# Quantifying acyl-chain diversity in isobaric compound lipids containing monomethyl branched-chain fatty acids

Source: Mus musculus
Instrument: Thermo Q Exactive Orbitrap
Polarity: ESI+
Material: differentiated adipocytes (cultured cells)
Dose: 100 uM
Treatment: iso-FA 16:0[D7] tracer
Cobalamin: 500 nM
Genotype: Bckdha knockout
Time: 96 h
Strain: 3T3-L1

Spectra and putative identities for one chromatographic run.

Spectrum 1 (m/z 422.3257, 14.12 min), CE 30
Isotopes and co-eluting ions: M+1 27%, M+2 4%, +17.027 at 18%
(55.0785, 6), (57.0699, 7) = C4H9+, (60.0808, 11), (71.0853, 17) = C5H11+, (73.9945, 6), (133.1512, 6), (149.0230, 100) = C8H5O3+, (167.0338, 10) = C8H7O4+, (181.1036, 6), (234.8828, 7), (393.7532, 8)
Annotation: Likely formula C25H40O4 ([M+NH4]+, ion C25H44NO4+). Estimated probability 0.91.

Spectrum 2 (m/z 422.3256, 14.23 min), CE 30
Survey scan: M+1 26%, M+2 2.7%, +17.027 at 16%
(57.0700, 7) = C4H9+, (60.0809, 6), (71.0853, 12) = C5H11+, (92.0095, 8), (149.0229, 100) = C8H5O3+, (167.0337, 8) = C8H7O4+, (269.7250, 6), (289.7997, 5), (404.4787, 6), (411.9714, 6)
Annotation: Likely formula C25H40O4 ([M+NH4]+, ion C25H44NO4+). Estimated probability 0.91.

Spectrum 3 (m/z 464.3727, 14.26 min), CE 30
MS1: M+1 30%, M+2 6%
(57.0699, 5) = C4H9+, (74.0964, 100) = C4H12N+
Annotation: Best ion formula, uncertain: C28H50NO4+. Estimated probability 0.78.

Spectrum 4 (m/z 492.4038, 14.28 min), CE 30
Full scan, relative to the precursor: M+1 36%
(85.1011, 10) = C6H13+, (102.1276, 100)
Annotation: Best ion formula, uncertain: C30H54NO4+. Estimated probability 0.81.

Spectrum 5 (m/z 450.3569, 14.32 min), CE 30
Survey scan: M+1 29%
(60.0808, 100) = C3H10N+, (149.0233, 7) = C8H5O3+
Annotation: Best ion formula, uncertain: C27H48NO4+. Estimated probability 0.56.

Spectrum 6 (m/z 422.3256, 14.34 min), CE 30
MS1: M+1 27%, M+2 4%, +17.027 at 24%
(57.0701, 14) = C4H9+, (60.0810, 5), (67.9962, 4), (71.0854, 13) = C5H11+, (92.0082, 4), (127.0626, 5), (149.0231, 100) = C8H5O3+, (167.0340, 14) = C8H7O4+, (327.6635, 5)
Annotation: Likely formula C25H40O4 ([M+NH4]+, ion C25H44NO4+). Class: Benzene and substituted derivatives. Estimated probability 0.93.

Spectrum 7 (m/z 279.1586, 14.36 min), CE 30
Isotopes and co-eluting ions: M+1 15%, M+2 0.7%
(57.0700, 5) = C4H9+, (71.0854, 5) = C5H11+, (149.0231, 100) = C8H5O3+
Annotation: The ion is C16H23O4+. Estimated probability 1.00.

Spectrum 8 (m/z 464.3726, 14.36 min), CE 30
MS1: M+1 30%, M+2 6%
(57.0700, 4) = C4H9+, (74.0962, 100) = C4H12N+
Annotation: Best ion formula, uncertain: C28H50NO4+. Estimated probability 0.78.

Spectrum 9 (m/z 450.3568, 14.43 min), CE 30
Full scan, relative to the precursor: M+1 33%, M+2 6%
(60.0808, 100) = C3H10N+, (149.0229, 9) = C8H5O3+
Annotation: The ion is C27H48NO4+. Estimated probability 0.97.

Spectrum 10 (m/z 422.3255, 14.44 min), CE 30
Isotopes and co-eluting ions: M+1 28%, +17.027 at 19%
(57.0699, 13) = C4H9+, (71.0853, 12) = C5H11+, (149.0229, 100) = C8H5O3+, (167.0342, 14) = C8H7O4+, (319.1065, 4)
Annotation: Likely formula C25H40O4 ([M+NH4]+, ion C25H44NO4+). Estimated probability 0.93.

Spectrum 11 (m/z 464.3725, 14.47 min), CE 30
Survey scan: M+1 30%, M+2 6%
(57.0699, 5) = C4H9+, (74.0962, 100) = C4H12N+
Annotation: Best ion formula, uncertain: C28H50NO4+. Estimated probability 0.78.

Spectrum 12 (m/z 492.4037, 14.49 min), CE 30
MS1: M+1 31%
(85.1011, 8) = C6H13+, (102.1276, 100)
Annotation: Best ion formula, uncertain: C30H54NO4+. Estimated probability 0.81.

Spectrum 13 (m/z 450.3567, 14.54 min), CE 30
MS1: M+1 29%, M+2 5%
(60.0808, 100) = C3H10N+, (149.0227, 10) = C8H5O3+
Annotation: The ion is C27H48NO4+. Estimated probability 0.97.

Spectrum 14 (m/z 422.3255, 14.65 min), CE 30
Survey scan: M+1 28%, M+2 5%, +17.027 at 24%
(57.0701, 10) = C4H9+, (71.0854, 18) = C5H11+, (149.0230, 100) = C8H5O3+, (167.0334, 14) = C8H7O4+
Annotation: Likely formula C25H40O4 ([M+NH4]+, ion C25H44NO4+). Estimated probability 0.94.

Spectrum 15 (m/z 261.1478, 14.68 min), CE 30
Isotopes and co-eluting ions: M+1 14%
(57.0700, 18) = C4H9+, (71.0856, 16) = C5H11+, (121.0281, 4) = C7H5O2+, (149.0232, 100) = C8H5O3+
Annotation: The ion is C16H21O3+. Class: Benzene and substituted derivatives. Estimated probability 1.00.

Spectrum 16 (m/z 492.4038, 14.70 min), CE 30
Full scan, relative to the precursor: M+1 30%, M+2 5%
(85.1011, 8) = C6H13+, (102.1276, 100)
Annotation: Best ion formula, uncertain: C30H54NO4+. Estimated probability 0.81.

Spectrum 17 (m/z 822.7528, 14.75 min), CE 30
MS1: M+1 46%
(132.8294, 21), (168.1754, 20), (168.8138, 21), (465.7489, 23), (521.2687, 22), (549.4883, 100) = C35H65O4+, (551.5029, 45) = C35H67O4+, (633.1046, 23)
Annotation: Lipid: TG 48:1 (C51H96O6, [M+NH4]+).

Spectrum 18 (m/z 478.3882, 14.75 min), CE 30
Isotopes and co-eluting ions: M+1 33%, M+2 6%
(88.1119, 100) = C5H14N+
Annotation: Best ion formula, uncertain: C29H52NO4+. Estimated probability 0.74.

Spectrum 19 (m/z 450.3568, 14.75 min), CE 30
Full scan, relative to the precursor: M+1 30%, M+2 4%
(60.0808, 100) = C3H10N+, (149.0224, 10) = C8H5O3+
Annotation: The ion is C27H48NO4+. Estimated probability 0.97.

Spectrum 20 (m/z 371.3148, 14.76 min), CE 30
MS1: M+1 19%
(57.0699, 21) = C4H9+, (71.0854, 26) = C5H11+, (73.0467, 6), (83.0489, 5) = C5H7O+, (91.0574, 11), (92.0088, 5), (101.0594, 42) = C5H9O2+, (111.0437, 60) = C6H7O2+, (121.1011, 5), (129.0542, 100) = C6H9O3+, (139.1118, 9), (147.0647, 39) = C6H11O4+, (203.1288, 18), (285.0089, 6)
Annotation: Tentative: Di(2-ethylhexyl) adipate (C22H42O4, [M+H]+), CCCCC(CC)COC(=O)CCCCC(=O)OCC(CC)CCCC, or a close isomer.

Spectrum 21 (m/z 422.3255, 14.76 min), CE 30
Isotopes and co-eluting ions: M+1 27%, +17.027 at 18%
(57.0700, 8) = C4H9+, (71.0853, 17) = C5H11+, (92.0086, 5), (149.0230, 100) = C8H5O3+, (167.0335, 12) = C8H7O4+
Annotation: Likely formula C25H40O4 ([M+NH4]+, ion C25H44NO4+). Estimated probability 0.94.

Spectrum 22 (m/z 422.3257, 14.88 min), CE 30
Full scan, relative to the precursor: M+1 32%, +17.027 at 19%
(57.0700, 12) = C4H9+, (71.0853, 17) = C5H11+, (82.0878, 6), (92.0063, 9), (92.0122, 15), (100.8708, 5), (115.8542, 5), (149.0229, 100) = C8H5O3+, (167.0337, 11) = C8H7O4+, (203.2615, 5)
Annotation: Likely formula C25H40O4 ([M+NH4]+, ion C25H44NO4+). Class: Benzene and substituted derivatives. Estimated probability 0.92.

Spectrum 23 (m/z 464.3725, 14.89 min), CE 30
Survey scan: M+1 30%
(74.0962, 100) = C4H12N+, (149.0233, 5) = C8H5O3+
Annotation: Best ion formula, uncertain: C28H50NO4+. Estimated probability 0.78.

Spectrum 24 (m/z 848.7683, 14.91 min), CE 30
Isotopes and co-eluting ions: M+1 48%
(67.0543, 50) = C5H7+, (69.0701, 68) = C5H9+, (71.0856, 35) = C5H11+, (81.0700, 94) = C6H9+, (83.0856, 75) = C6H11+, (95.0854, 100) = C7H11+, (96.0262, 36), (97.1012, 60) = C7H13+, (111.1172, 49) = C8H15+, (121.1012, 67) = C9H13+, (123.1171, 49) = C9H15+, (135.1162, 44) = C10H15+, (137.1323, 43) = C10H17+, (528.5560, 37)
Annotation: Best ion formula, uncertain: C53H102NO6+.

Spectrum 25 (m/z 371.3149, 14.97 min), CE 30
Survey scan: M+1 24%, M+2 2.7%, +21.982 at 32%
(55.0544, 6) = C4H7+, (57.0700, 20) = C4H9+ (piece *CCCC), (71.0853, 23) = C5H11+, (91.0574, 4), (101.0594, 45) = C5H9O2+, (111.0438, 55) = C6H7O2+, (129.0545, 100) = C6H9O3+, (147.0651, 52) = C6H11O4+
Annotation: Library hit: Di(2-ethylhexyl) adipate; C22H42O4; [M+H]+; CCCCC(CC)COC(=O)CCCCC(=O)OCC(CC)CCCC.

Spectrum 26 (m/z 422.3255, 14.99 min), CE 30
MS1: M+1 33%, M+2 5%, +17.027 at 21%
(57.0699, 9) = C4H9+, (71.0854, 14) = C5H11+, (149.0230, 100) = C8H5O3+, (167.0335, 11) = C8H7O4+, (294.9369, 6), (351.3276, 4)
Annotation: Likely formula C25H40O4 ([M+NH4]+, ion C25H44NO4+). Class: Benzene and substituted derivatives. Estimated probability 0.94.

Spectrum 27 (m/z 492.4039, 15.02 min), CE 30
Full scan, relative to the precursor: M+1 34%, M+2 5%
(85.1010, 9) = C6H13+, (102.1276, 100)
Annotation: Best ion formula, uncertain: C30H54NO4+. Estimated probability 0.81.

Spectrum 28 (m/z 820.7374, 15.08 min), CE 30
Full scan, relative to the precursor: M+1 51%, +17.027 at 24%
(69.0699, 40) = C5H9+, (81.0696, 45) = C6H9+, (83.0853, 53) = C6H11+, (88.8821, 35), (90.9812, 31), (92.0090, 45), (95.0853, 40) = C7H11+, (109.1011, 35) = C8H13+, (121.1010, 49) = C9H13+, (127.1347, 34), (238.1280, 36) = C9H20NO6+, (484.8396, 44), (549.4857, 100) = C35H65O4+
Annotation: The ion is C51H98NO6+. Class: Glycerolipids. Estimated probability 1.00.

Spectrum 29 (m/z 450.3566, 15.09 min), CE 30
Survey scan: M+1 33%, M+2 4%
(60.0808, 100) = C3H10N+, (149.0231, 9) = C8H5O3+
Annotation: The ion is C27H48NO4+. Estimated probability 0.97.

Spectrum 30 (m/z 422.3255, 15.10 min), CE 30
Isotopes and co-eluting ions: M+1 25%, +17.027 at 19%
(57.0699, 10) = C4H9+, (71.0853, 11) = C5H11+, (149.0229, 100) = C8H5O3+, (167.0335, 14) = C8H7O4+
Annotation: Likely formula C25H40O4 ([M+NH4]+, ion C25H44NO4+). Estimated probability 0.94.

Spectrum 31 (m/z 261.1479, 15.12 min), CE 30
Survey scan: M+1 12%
(57.0700, 16) = C4H9+, (71.0854, 17) = C5H11+, (121.0280, 5) = C7H5O2+, (149.0231, 100) = C8H5O3+
Annotation: The ion is C16H21O3+. Estimated probability 1.00.

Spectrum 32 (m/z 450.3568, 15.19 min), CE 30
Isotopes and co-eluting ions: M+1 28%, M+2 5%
(60.0808, 100) = C3H10N+, (149.0229, 9) = C8H5O3+
Annotation: The ion is C27H48NO4+. Estimated probability 0.97.

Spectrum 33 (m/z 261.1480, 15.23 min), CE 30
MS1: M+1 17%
(57.0700, 18) = C4H9+, (71.0854, 14) = C5H11+, (149.0231, 100) = C8H5O3+
Annotation: The ion is C16H21O3+. Estimated probability 1.00.
